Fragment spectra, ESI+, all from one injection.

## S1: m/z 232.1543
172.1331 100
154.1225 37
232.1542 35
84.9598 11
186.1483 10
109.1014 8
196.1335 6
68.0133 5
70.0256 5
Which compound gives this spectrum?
Composition C11H22NO4+; not identified further. It comes off at 126 s.
Annotated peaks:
- 68.0133 C3H2NO+
- 109.1014 C8H13+
- 154.1225 C9H16NO+
- 172.1331 C9H18NO2+
- 186.1483 C10H20NO2+
- 196.1335 C11H18NO2+
- 232.1542 precursor

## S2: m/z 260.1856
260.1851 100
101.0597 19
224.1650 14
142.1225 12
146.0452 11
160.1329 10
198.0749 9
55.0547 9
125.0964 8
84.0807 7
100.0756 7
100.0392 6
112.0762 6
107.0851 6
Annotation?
Composition C13H26NO4+; not identified further. Class: Fatty Acyls. It comes off at 131 s.
Annotated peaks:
- 55.0547 C4H7+
- 84.0807 C5H10N+
- 100.0392 C4H6NO2+
- 100.0756 C5H10NO+
- 101.0597 C5H9O2+
- 107.0851 C8H11+
- 112.0762 C6H10NO+
- 125.0964 C8H13O+
- 142.1225 C8H16NO+
- 146.0452 C5H8NO4+
- 160.1329 C8H18NO2+
- 224.1650 C13H22NO2+
- 260.1851 precursor

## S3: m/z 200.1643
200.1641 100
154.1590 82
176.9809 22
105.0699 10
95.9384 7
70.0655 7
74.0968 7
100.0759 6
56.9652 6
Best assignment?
C11H22NO2+; most likely C11H21NO2 as [M+H]+. No structure assigned. It comes off at 134 s.
Chance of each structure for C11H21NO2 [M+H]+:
- 13% 1-hexylpyrrolidine-2-carboxylic acid, CCCCCCN1CCCC1C(=O)O
- 4% 6-pentylpiperidine-2-carboxylic acid, CCCCCC1CCCC(C(=O)O)N1
- 83% other
Annotated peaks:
- 70.0655 C4H8N+
- 74.0968 C4H12N+
- 100.0759 C5H10NO+
- 105.0699 C8H9+
- 154.1590 C10H20N+
- 200.1641 precursor

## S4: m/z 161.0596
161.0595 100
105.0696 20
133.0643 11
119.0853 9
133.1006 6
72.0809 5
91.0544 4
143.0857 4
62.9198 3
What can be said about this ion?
Composition C10H9O2+; not identified further. It comes off at 138 s.
Annotated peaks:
- 91.0544 C7H7+
- 105.0696 C8H9+
- 133.0643 C9H9O+
- 161.0595 precursor

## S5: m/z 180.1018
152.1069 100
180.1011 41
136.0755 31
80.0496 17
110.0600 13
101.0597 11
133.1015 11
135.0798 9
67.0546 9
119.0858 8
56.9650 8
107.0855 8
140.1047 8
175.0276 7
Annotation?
Composition C10H14NO2+; not identified further. It comes off at 139 s.
Annotated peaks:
- 67.0546 C5H7+
- 80.0496 C5H6N+
- 101.0597 C5H9O2+
- 107.0855 C8H11+
- 110.0600 C6H8NO+
- 119.0858 C9H11+
- 135.0798 C9H11O+
- 136.0755 C8H10NO+
- 152.1069 C9H14NO+
- 180.1011 precursor

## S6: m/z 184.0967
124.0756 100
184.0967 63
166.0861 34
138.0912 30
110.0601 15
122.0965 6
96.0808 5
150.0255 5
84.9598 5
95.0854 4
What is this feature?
C9H14NO3+; most likely C9H13NO3 as [M+H]+. No structure assigned. It comes off at 142 s.
Chance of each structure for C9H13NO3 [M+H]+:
- 7% CC1(C)OC(=O)C2C(=O)NCCC21
- 4% O=C(O)CC12CCCN1C(=O)CC2 (in silico)
- 89% other
Annotated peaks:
- 96.0808 C6H10N+
- 110.0601 C6H8NO+
- 122.0965 C8H12N+
- 124.0756 C7H10NO+
- 138.0912 C8H12NO+
- 166.0861 C9H12NO2+
- 184.0967 precursor

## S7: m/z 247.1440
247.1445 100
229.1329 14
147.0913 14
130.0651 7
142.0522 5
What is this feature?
Composition C14H19N2O2+; not identified further. It comes off at 143 s.
Annotated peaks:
- 130.0651 C9H8N+
- 142.0522 C9H6N2+•
- 147.0913 C9H11N2+
- 229.1329 C14H17N2O+
- 247.1445 precursor

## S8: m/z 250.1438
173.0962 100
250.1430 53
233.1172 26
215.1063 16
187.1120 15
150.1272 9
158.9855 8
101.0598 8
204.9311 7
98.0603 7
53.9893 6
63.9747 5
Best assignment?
Composition C14H20NO3+; not identified further. It comes off at 148 s.
Annotated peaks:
- 101.0598 C5H9O2+
- 150.1272 C10H16N+
- 173.0962 C12H13O+
- 187.1120 C13H15O+
- 215.1063 C14H15O2+
- 233.1172 C14H17O3+
- 250.1430 precursor

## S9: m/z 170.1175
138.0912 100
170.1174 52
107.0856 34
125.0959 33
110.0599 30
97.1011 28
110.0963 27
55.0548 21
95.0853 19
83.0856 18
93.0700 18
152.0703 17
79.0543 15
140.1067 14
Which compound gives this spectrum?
C9H16NO2+; most likely C9H15NO2 as [M+H]+. No structure assigned. It comes off at 151 s.
Annotated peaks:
- 55.0548 C4H7+
- 79.0543 C6H7+
- 83.0856 C6H11+
- 93.0700 C7H9+
- 95.0853 C7H11+
- 97.1011 C7H13+
- 107.0856 C8H11+
- 110.0599 C6H8NO+
- 110.0963 C7H12N+
- 125.0959 C8H13O+
- 138.0912 C8H12NO+
- 140.1067 C8H14NO+
- 170.1174 precursor

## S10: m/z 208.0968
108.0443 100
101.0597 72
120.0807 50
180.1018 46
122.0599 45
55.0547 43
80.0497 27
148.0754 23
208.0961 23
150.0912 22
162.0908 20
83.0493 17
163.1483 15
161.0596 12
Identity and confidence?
Composition C11H14NO3+; not identified further. It comes off at 151 s.
Chance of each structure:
- 6% 5-[2-formyl-5-(hydroxymethyl)pyrrol-1-yl]pentanoic acid, O=Cc1ccc(CO)n1CCCCC(=O)O as [M+H-H2O]+ (in silico)
- 6% CC(C)C1C(=O)OCc2ccc(C=O)n21 as [M+H]+
- 3% CC(CC(=O)O)Cn1c(C=O)ccc1CO as [M+H-H2O]+ (in silico)
- 85% other
Annotated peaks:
- 55.0547 C4H7+
- 80.0497 C5H6N+
- 83.0493 C5H7O+
- 101.0597 C5H9O2+
- 108.0443 C6H6NO+
- 120.0807 C8H10N+
- 122.0599 C7H8NO+
- 148.0754 C9H10NO+
- 150.0912 C9H12NO+
- 161.0596 C10H9O2+
- 162.0908 C10H12NO+
- 180.1018 C10H14NO2+
- 208.0961 precursor

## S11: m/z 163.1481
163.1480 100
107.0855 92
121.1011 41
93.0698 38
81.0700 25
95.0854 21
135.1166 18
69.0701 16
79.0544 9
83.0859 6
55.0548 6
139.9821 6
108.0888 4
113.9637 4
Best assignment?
Composition C12H19+; not identified further. It comes off at 152 s.
Annotated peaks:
- 55.0548 C4H7+
- 69.0701 C5H9+
- 79.0544 C6H7+
- 81.0700 C6H9+
- 83.0859 C6H11+
- 93.0698 C7H9+
- 95.0854 C7H11+
- 107.0855 C8H11+
- 121.1011 C9H13+
- 135.1166 C10H15+
- 163.1480 precursor

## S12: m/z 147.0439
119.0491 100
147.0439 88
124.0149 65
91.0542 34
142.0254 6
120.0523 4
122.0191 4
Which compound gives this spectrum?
Composition C9H7O2+; not identified further. It comes off at 153 s.
Annotated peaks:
- 91.0542 C7H7+
- 119.0491 C8H7O+
- 147.0439 precursor

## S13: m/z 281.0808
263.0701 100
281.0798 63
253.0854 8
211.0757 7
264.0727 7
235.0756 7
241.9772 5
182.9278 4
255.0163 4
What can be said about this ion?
Composition C17H13O4+; not identified further. It comes off at 154 s.
Annotated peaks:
- 211.0757 C14H11O2+
- 235.0756 C16H11O2+
- 253.0854 C16H13O3+
- 263.0701 C17H11O3+
- 281.0798 precursor

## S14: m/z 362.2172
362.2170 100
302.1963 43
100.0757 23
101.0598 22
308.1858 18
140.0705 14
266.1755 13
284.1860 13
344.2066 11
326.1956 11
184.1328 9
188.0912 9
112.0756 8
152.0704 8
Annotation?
C17H32NO7+; most likely C17H31NO7 as [M+H]+. No structure assigned. It comes off at 157 s.
Annotated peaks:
- 100.0757 C5H10NO+
- 101.0598 C5H9O2+
- 112.0756 C6H10NO+
- 140.0705 C7H10NO2+
- 152.0704 C8H10NO2+
- 184.1328 C10H18NO2+
- 188.0912 C8H14NO4+
- 266.1755 C15H24NO3+
- 284.1860 C15H26NO4+
- 302.1963 C15H28NO5+
- 308.1858 C17H26NO4+
- 326.1956 C17H28NO5+
- 344.2066 C17H30NO6+
- 362.2170 precursor

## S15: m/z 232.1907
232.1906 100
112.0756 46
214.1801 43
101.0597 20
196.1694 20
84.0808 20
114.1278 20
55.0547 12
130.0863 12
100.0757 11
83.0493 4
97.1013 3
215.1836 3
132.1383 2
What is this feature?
C12H26NO3+; most likely C12H25NO3 as [M+H]+. No structure assigned. It comes off at 158 s.
Annotated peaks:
- 55.0547 C4H7+
- 83.0493 C5H7O+
- 84.0808 C5H10N+
- 97.1013 C7H13+
- 100.0757 C5H10NO+
- 101.0597 C5H9O2+
- 112.0756 C6H10NO+
- 114.1278 C7H16N+
- 130.0863 C6H12NO2+
- 132.1383 C7H18NO+
- 196.1694 C12H22NO+
- 214.1801 C12H24NO2+
- 232.1906 precursor

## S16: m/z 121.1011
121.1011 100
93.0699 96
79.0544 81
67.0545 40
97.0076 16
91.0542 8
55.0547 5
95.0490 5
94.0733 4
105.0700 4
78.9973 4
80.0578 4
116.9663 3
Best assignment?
Composition C9H13+; not identified further. It comes off at 158 s.
Annotated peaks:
- 55.0547 C4H7+
- 67.0545 C5H7+
- 79.0544 C6H7+
- 91.0542 C7H7+
- 93.0699 C7H9+
- 105.0700 C8H9+
- 121.1011 precursor

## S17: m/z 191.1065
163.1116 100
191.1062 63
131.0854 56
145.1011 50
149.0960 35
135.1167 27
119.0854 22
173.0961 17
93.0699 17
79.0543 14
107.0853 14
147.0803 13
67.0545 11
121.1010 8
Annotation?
Composition C12H15O2+; not identified further. It comes off at 158 s.
Annotated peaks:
- 67.0545 C5H7+
- 79.0543 C6H7+
- 93.0699 C7H9+
- 107.0853 C8H11+
- 119.0854 C9H11+
- 121.1010 C9H13+
- 131.0854 C10H11+
- 135.1167 C10H15+
- 145.1011 C11H13+
- 147.0803 C10H11O+
- 149.0960 C10H13O+
- 163.1116 C11H15O+
- 173.0961 C12H13O+
- 191.1062 precursor

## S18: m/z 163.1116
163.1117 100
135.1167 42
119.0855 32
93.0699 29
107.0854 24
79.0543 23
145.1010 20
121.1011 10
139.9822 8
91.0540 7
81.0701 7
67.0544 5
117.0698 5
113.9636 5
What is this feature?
Composition C11H15O+; not identified further. It comes off at 158 s.
Annotated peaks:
- 67.0544 C5H7+
- 79.0543 C6H7+
- 81.0701 C6H9+
- 91.0540 C7H7+
- 93.0699 C7H9+
- 107.0854 C8H11+
- 117.0698 C9H9+
- 119.0855 C9H11+
- 121.1011 C9H13+
- 135.1167 C10H15+
- 145.1010 C11H13+
- 163.1117 precursor

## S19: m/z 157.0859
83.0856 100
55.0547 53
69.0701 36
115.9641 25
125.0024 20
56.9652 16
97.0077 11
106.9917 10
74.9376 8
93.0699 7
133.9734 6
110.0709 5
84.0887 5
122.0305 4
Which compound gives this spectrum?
Composition C8H13O3+; not identified further. It comes off at 159 s.
Chance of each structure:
- 19% Suberic acid, O=C(O)CCCCCCC(=O)O as [M+H-H2O]+
- 8% 3,3,5-trimethyloxane-2,6-dione, CC1CC(C)(C)C(=O)OC1=O as [M+H]+
- 7% 3-ethyl-3-methyloxane-2,6-dione, CCC1(C)CCC(=O)OC1=O as [M+H]+
- 6% 3,3-dimethyloxepane-2,7-dione, CC1(C)CCCC(=O)OC1=O as [M+H]+
- 60% other
Annotated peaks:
- 55.0547 C4H7+
- 69.0701 C5H9+
- 83.0856 C6H11+
- 93.0699 C7H9+

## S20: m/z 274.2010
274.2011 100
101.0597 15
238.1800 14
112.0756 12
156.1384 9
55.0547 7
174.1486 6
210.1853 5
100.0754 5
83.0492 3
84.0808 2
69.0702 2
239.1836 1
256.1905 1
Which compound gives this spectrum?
C14H28NO4+; most likely C14H27NO4 as [M+H]+. No structure assigned. Class: Fatty Acyls. It comes off at 160 s.
Chance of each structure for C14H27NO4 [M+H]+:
- 16% O=C(O)CCCCCCCCNCCCCC(=O)O (in silico)
- 84% other
Annotated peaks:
- 55.0547 C4H7+
- 69.0702 C5H9+
- 83.0492 C5H7O+
- 84.0808 C5H10N+
- 100.0754 C5H10NO+
- 101.0597 C5H9O2+
- 112.0756 C6H10NO+
- 156.1384 C9H18NO+
- 174.1486 C9H20NO2+
- 210.1853 C13H24NO+
- 238.1800 C14H24NO2+
- 256.1905 C14H26NO3+
- 274.2011 precursor

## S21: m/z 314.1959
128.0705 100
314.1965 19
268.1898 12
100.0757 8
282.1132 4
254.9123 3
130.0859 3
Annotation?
Composition C16H28NO5+; not identified further. It comes off at 161 s.
Annotated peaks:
- 100.0757 C5H10NO+
- 128.0705 C6H10NO2+
- 268.1898 C15H26NO3+
- 314.1965 precursor

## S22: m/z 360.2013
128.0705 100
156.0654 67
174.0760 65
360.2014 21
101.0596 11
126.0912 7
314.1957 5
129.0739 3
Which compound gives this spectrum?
C17H30NO7+; most likely C17H29NO7 as [M+H]+. No structure assigned. It comes off at 161 s.
Annotated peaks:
- 101.0596 C5H9O2+
- 126.0912 C7H12NO+
- 128.0705 C6H10NO2+
- 156.0654 C7H10NO3+
- 174.0760 C7H12NO4+
- 314.1957 C16H28NO5+
- 360.2014 precursor

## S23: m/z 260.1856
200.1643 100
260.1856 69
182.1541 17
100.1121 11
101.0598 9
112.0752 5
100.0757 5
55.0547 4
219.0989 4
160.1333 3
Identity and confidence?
Composition C13H26NO4+; not identified further. It comes off at 162 s.
Annotated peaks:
- 55.0547 C4H7+
- 100.0757 C5H10NO+
- 100.1121 C6H14N+
- 101.0598 C5H9O2+
- 112.0752 C6H10NO+
- 182.1541 C11H20NO+
- 200.1643 C11H22NO2+
- 260.1856 precursor

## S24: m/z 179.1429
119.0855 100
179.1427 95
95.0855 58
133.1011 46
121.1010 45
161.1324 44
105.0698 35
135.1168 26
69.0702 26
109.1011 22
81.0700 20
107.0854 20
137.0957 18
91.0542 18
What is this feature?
Composition C12H19O+; not identified further. It comes off at 164 s.
Annotated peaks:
- 69.0702 C5H9+
- 81.0700 C6H9+
- 91.0542 C7H7+
- 95.0855 C7H11+
- 105.0698 C8H9+
- 107.0854 C8H11+
- 109.1011 C8H13+
- 119.0855 C9H11+
- 121.1010 C9H13+
- 133.1011 C10H13+
- 135.1168 C10H15+
- 137.0957 C9H13O+
- 161.1324 C12H17+
- 179.1427 precursor

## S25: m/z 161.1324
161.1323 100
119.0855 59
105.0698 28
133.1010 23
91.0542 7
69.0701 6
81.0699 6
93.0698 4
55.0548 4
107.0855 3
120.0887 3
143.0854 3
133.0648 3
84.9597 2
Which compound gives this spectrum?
Composition C12H17+; not identified further. It comes off at 164 s.
Annotated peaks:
- 55.0548 C4H7+
- 69.0701 C5H9+
- 81.0699 C6H9+
- 91.0542 C7H7+
- 93.0698 C7H9+
- 105.0698 C8H9+
- 107.0855 C8H11+
- 119.0855 C9H11+
- 133.1010 C10H13+
- 161.1323 precursor

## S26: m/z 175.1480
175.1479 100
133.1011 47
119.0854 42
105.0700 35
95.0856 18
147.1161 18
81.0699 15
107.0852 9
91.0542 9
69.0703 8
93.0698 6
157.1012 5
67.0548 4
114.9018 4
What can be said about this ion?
Composition C13H19+; not identified further. It comes off at 164 s.
Chance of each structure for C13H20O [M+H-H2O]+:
- 12% 2,5,5-trimethyl-1,3,6,7-tetrahydronaphthalen-2-ol, CC1(O)CC=C2C(=CCCC2(C)C)C1
- 3% CC1=CC2=CC(O)CC(C)(C)C2CC1 (in silico)
- 85% other
Annotated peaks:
- 67.0548 C5H7+
- 69.0703 C5H9+
- 81.0699 C6H9+
- 91.0542 C7H7+
- 93.0698 C7H9+
- 95.0856 C7H11+
- 105.0700 C8H9+
- 107.0852 C8H11+
- 119.0854 C9H11+
- 133.1011 C10H13+
- 147.1161 C11H15+
- 175.1479 precursor

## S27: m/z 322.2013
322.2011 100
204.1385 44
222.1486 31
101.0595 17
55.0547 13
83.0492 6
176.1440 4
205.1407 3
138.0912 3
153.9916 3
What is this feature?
Composition C18H28NO4+; not identified further. It comes off at 166 s.
Annotated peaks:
- 55.0547 C4H7+
- 83.0492 C5H7O+
- 101.0595 C5H9O2+
- 138.0912 C8H12NO+
- 176.1440 C12H18N+
- 204.1385 C13H18NO+
- 222.1486 C13H20NO2+
- 322.2011 precursor

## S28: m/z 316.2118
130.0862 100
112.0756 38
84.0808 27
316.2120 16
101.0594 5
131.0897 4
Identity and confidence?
C16H30NO5+; most likely C16H29NO5 as [M+H]+. No structure assigned. It comes off at 167 s.
Annotated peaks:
- 84.0808 C5H10N+
- 101.0594 C5H9O2+
- 112.0756 C6H10NO+
- 130.0862 C6H12NO2+
- 316.2120 precursor

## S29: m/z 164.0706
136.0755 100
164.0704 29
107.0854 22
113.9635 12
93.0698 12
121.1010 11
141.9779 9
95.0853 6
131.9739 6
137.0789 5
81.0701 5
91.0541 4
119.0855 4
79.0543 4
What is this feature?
Composition C9H10NO2+; not identified further. It comes off at 168 s.
Chance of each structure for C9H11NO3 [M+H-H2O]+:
- 15% Tyrosine, NC(Cc1ccc(O)cc1)C(=O)O
- 5% 2-(2-imino-6-oxocyclohexylidene)propanoic acid, CC(C(=O)O)=C1C(=N)CCCC1=O
- 4% CC(=O)c1c(CO)cnc(C)c1O
- 3% 3-Hydroxyphenylalanine, NC(Cc1cccc(O)c1)C(=O)O
- 73% other
Annotated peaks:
- 81.0701 C6H9+
- 91.0541 C7H7+
- 93.0698 C7H9+
- 136.0755 C8H10NO+
- 164.0704 precursor

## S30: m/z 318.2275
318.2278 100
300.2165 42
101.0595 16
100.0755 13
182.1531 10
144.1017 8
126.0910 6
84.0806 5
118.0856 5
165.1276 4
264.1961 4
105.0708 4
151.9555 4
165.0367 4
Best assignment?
C16H32NO5+; most likely C16H31NO5 as [M+H]+. No structure assigned. It comes off at 171 s.
Annotated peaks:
- 84.0806 C5H10N+
- 100.0755 C5H10NO+
- 101.0595 C5H9O2+
- 118.0856 C5H12NO2+
- 126.0910 C7H12NO+
- 144.1017 C7H14NO2+
- 165.1276 C11H17O+
- 182.1531 C11H20NO+
- 264.1961 C16H26NO2+
- 300.2165 C16H30NO4+
- 318.2278 precursor

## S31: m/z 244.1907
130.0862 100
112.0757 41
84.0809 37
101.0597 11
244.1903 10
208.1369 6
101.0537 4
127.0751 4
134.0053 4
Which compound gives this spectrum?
C13H26NO3+; most likely C13H25NO3 as [M+H]+. No structure assigned. It comes off at 171 s.
Annotated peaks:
- 84.0809 C5H10N+
- 101.0597 C5H9O2+
- 112.0757 C6H10NO+
- 127.0751 C7H11O2+
- 130.0862 C6H12NO2+
- 244.1903 precursor

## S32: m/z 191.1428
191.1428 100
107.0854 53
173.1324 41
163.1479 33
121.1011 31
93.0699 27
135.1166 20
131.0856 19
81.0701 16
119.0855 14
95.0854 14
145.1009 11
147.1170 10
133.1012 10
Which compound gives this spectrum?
Composition C13H19O+; not identified further. It comes off at 172 s.
Annotated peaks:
- 81.0701 C6H9+
- 93.0699 C7H9+
- 95.0854 C7H11+
- 107.0854 C8H11+
- 119.0855 C9H11+
- 121.1011 C9H13+
- 131.0856 C10H11+
- 133.1012 C10H13+
- 135.1166 C10H15+
- 145.1009 C11H13+
- 147.1170 C11H15+
- 163.1479 C12H19+
- 173.1324 C13H17+
- 191.1428 precursor

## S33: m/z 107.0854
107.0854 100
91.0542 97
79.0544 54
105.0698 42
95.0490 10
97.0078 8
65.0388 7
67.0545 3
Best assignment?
Composition C8H11+; not identified further. It comes off at 173 s.
Annotated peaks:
- 65.0388 C5H5+
- 79.0544 C6H7+
- 91.0542 C7H7+
- 107.0854 precursor

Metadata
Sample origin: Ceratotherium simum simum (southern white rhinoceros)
Acquired on: Q Exactive
Preparation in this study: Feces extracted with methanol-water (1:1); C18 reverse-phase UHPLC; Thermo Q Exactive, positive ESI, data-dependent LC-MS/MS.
Sample metadata: health: healthy; sex: female; latitude and longitude as deposited: 32.88 N, 117.23 W; method: C18 reverse phase, positive ESI, Q Exactive; setting: zoo; material: feces; extract: methanol-water (1:1)
Dataset: SD Zoo - Rhino fecal samples 2019
Repository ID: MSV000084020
